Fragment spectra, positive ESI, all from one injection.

{"id": "F1", "pepmass": 223.1080, "precursor_charge": "1+", "mz": [58.0656, 70.0649, 120.0808, 121.0482, 148.1120, 149.0426, 155.8970, 163.0575, 166.0862, 177.1019, 180.1387, 205.1706, 223.1087], "relInt": [58, 31, 999, 33, 76, 52, 32, 38, 546, 182, 116, 64, 47], "label": ["C3H8N+", "", "C8H10N+", "", "C10H14N+", "", "", "", "C9H12NO2+", "C10H13N2O+", "", "", "C11H15N2O3+ (precursor)"]}
Call: [M+H]+ of C11H14N2O3: Glycyl-phenylalanine, NCC(=O)NC(Cc1ccccc1)C(=O)O, or an isomer much like it. Likely class: Carboxylic acids and derivatives. Confidence 0.91. Observed at 0.8 min.
Structure candidates for C11H14N2O3 [M+H]+, most likely first: Glycyl-phenylalanine, NCC(=O)NC(Cc1ccccc1)C(=O)O, p=0.91; other, p=0.09

{"id": "F2", "pepmass": 170.1541, "precursor_charge": "1+", "mz": [57.0704, 69.0702, 85.0649, 86.0965, 102.0913, 114.0915, 115.0542, 142.0652, 170.1539], "relInt": [207, 299, 363, 999, 196, 189, 101, 111, 765], "label": ["C4H9+", "C5H9+", "C5H9O+", "C5H12N+", "C5H12NO+", "C6H12NO+", "", "", "C10H20NO+ (precursor)"]}
Call: Composition C10H20NO+; not identified further. Confidence 1.00. Observed at 0.9 min.

{"id": "F3", "pepmass": 146.1176, "precursor_charge": "1+", "mz": [60.0812, 62.9294, 64.9277, 72.0811, 84.0810, 86.0965, 87.0998, 105.0698, 105.9541, 112.1120, 118.0654, 121.9663, 122.0190, 122.9696, 123.0228, 123.9643, 124.0150, 129.1106], "relInt": [79, 36, 91, 295, 71, 999, 532, 79, 71, 61, 51, 54, 41, 51, 44, 606, 71, 36], "label": ["C3H10N+", "", "", "C4H10N+", "C5H10N+", "C5H12N+", "", "", "", "", "", "", "", "", "", "", "", ""]}
Call: Composition C7H16NO2+; not identified further. Likely class: Carboxylic acids and derivatives. Confidence 1.00. Observed at 0.8 min.

{"id": "F4", "pepmass": 173.1649, "precursor_charge": "1+", "mz": [57.0704, 72.0811, 85.0649, 86.0965, 114.0914, 156.1384, 173.1648], "relInt": [57, 449, 93, 32, 84, 999, 247], "label": ["C4H9+", "C4H10N+", "C5H9O+", "", "C6H12NO+", "C9H18NO+", "C9H21N2O+ (precursor)"]}
Call: Ion C9H21N2O+, likely [M+H]+ of C9H20N2O; structure open. Confidence 0.99. Observed at 0.8 min.

{"id": "F5", "pepmass": 205.0973, "precursor_charge": "1+", "mz": [118.0651, 132.0809, 144.0808, 146.0601, 148.1120, 159.0918, 170.0604, 188.0706], "relInt": [94, 66, 142, 828, 37, 93, 48, 999], "label": ["C8H8N+", "C9H10N+", "C10H10N+", "C9H8NO+", "", "C10H11N2+", "C11H8NO+", "C11H10NO2+"]}
Call: Putatively Tryptophan (C11H12N2O2, [M+H]+): NC(Cc1c[nH]c2ccccc12)C(=O)O Could also be O=C(O)CNCc1c[nH]c2ccccc12. Observed at 0.9 min.

{"id": "F6", "pepmass": 207.1492, "precursor_charge": "1+", "mz": [72.0811, 91.0542, 120.0808, 190.1226, 207.1492], "relInt": [410, 156, 123, 999, 239], "label": ["C4H10N+", "C7H7+", "C8H10N+", "C12H16NO+", "C12H19N2O+ (precursor)"]}
Call: Ion C12H19N2O+, likely [M+H]+ of C12H18N2O; structure open. Likely class: Benzene and substituted derivatives. Confidence 1.00. Observed at 1.0 min.
Structure candidates for C12H18N2O [M+H]+, most likely first: N-(4-aminobutyl)-2-phenylacetamide, NCCCCNC(=O)Cc1ccccc1 (in silico), p=0.22; other, p=0.78

{"id": "F7", "pepmass": 156.1020, "precursor_charge": "1+", "mz": [55.0549, 66.0473, 69.0701, 82.0655, 83.0857, 93.0700, 95.0856, 96.0442, 96.0809, 97.0648, 98.0963, 110.0601, 110.0713, 110.0966, 111.0804, 126.0914, 138.0913, 139.0753, 156.1020], "relInt": [44, 28, 237, 32, 31, 38, 169, 37, 38, 164, 80, 104, 222, 121, 62, 131, 154, 72, 999], "label": ["C4H7+", "", "C5H9+", "C5H8N+", "C6H11+", "C7H9+", "C7H11+", "C5H6NO+", "C6H10N+", "C6H9O+", "C6H12N+", "C6H8NO+", "", "C7H12N+", "C7H11O+", "C7H12NO+", "C8H12NO+", "C8H11O2+", "C8H14NO2+ (precursor)"]}
Call: Composition C8H14NO2+; not identified further. Confidence 0.99. Observed at 1.1 min.

{"id": "F8", "pepmass": 258.2178, "precursor_charge": "1+", "mz": [68.0109, 72.0808, 75.0695, 86.0965, 101.0261, 103.1230, 128.1072, 152.8411, 156.1016, 258.2177], "relInt": [30, 36, 30, 999, 32, 443, 291, 31, 83, 590], "label": ["", "", "", "C5H12N+", "", "C5H15N2+", "C7H14NO+", "", "C8H14NO2+", "C13H28N3O2+ (precursor)"]}
Call: Ion C13H28N3O2+, likely [M+H]+ of C13H27N3O2; structure open. Likely class: Carboxylic acids and derivatives. Confidence 0.98. Observed at 1.3 min.
Structure candidates for C13H27N3O2 [M+H]+, most likely first: CC(=O)NC(CC(C)C)C(=O)NCCCCCN (in silico), p=0.10; CCC(C)C(NC(C)=O)C(=O)NCCCCCN (in silico), p=0.08; other, p=0.82

{"id": "F9", "pepmass": 128.1069, "precursor_charge": "1+", "mz": [55.0548, 57.0704, 58.0656, 60.0813, 69.0702, 82.0655, 84.0808, 86.0601, 86.0965, 100.0244, 100.0757, 105.0034, 118.0351, 128.1070], "relInt": [13, 129, 27, 149, 124, 108, 37, 30, 25, 46, 17, 47, 13, 999], "label": ["C4H7+", "C4H9+", "C3H8N+", "C3H10N+", "C5H9+", "C5H8N+", "C5H10N+", "C4H8NO+", "C5H12N+", "", "C5H10NO+", "", "", "C7H14NO+ (precursor)"]}
Call: Composition C7H14NO+; not identified further. Confidence 0.99. Observed at 1.0 min.

{"id": "F10", "pepmass": 186.1491, "precursor_charge": "1+", "mz": [57.0704, 60.0449, 85.0651, 86.0965, 95.0493, 103.1230, 109.1013, 114.0914, 138.0553, 151.1119, 168.1386, 170.1541, 186.1488], "relInt": [64, 88, 89, 999, 44, 107, 160, 57, 34, 80, 101, 450, 62], "label": ["C4H9+", "C2H6NO+", "C5H9O+", "C5H12N+", "C6H7O+", "", "C8H13+", "C6H12NO+", "", "C10H15O+", "C10H18NO+", "", "C10H20NO2+ (precursor)"]}
Call: Composition C10H20NO2+; not identified further. Confidence 0.99. Observed at 1.0 min.

{"id": "F11", "pepmass": 187.1806, "precursor_charge": "1+", "mz": [57.0704, 72.0447, 72.0810, 85.0649, 86.0965, 103.1229, 114.0914, 128.1070, 131.1178, 145.1335, 170.1540, 187.1805], "relInt": [143, 67, 33, 49, 999, 71, 111, 544, 51, 582, 262, 495], "label": ["C4H9+", "C3H6NO+", "", "C5H9O+", "C5H12N+", "C5H15N2+", "C6H12NO+", "C7H14NO+", "C6H15N2O+", "C7H17N2O+", "C10H20NO+", "C10H23N2O+ (precursor)"]}
Call: Ion C10H23N2O+, likely [M+H]+ of C10H22N2O; structure open. Confidence 0.97. Observed at 0.7 min.

{"id": "F12", "pepmass": 244.2021, "precursor_charge": "1+", "mz": [72.0811, 84.0808, 86.0965, 89.1074, 114.0914, 128.1070, 129.1019, 131.1180, 155.1175, 156.1021, 226.1919, 227.1753, 244.2021], "relInt": [999, 62, 421, 480, 33, 508, 34, 95, 51, 87, 37, 66, 492], "label": ["C4H10N+", "C5H10N+", "C5H12N+", "C4H13N2+", "", "C7H14NO+", "", "C6H15N2O+", "C8H15N2O+", "C8H14NO2+", "", "C12H23N2O2+", "C12H26N3O2+ (precursor)"]}
Call: Ion C12H26N3O2+, likely [M+H]+ of C12H25N3O2; structure open. Confidence 0.99. Observed at 1.0 min.
Structure candidates for C12H25N3O2 [M+H]+, most likely first: CC(=O)NC(CC(C)C)C(=O)NCCCCN (in silico), p=0.12; CCC(C)C(NC(C)=O)C(=O)NCCCCN (in silico), p=0.06; other, p=0.82

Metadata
Source given for the study: environmental samples
Instrument: Q Exactive
Preparation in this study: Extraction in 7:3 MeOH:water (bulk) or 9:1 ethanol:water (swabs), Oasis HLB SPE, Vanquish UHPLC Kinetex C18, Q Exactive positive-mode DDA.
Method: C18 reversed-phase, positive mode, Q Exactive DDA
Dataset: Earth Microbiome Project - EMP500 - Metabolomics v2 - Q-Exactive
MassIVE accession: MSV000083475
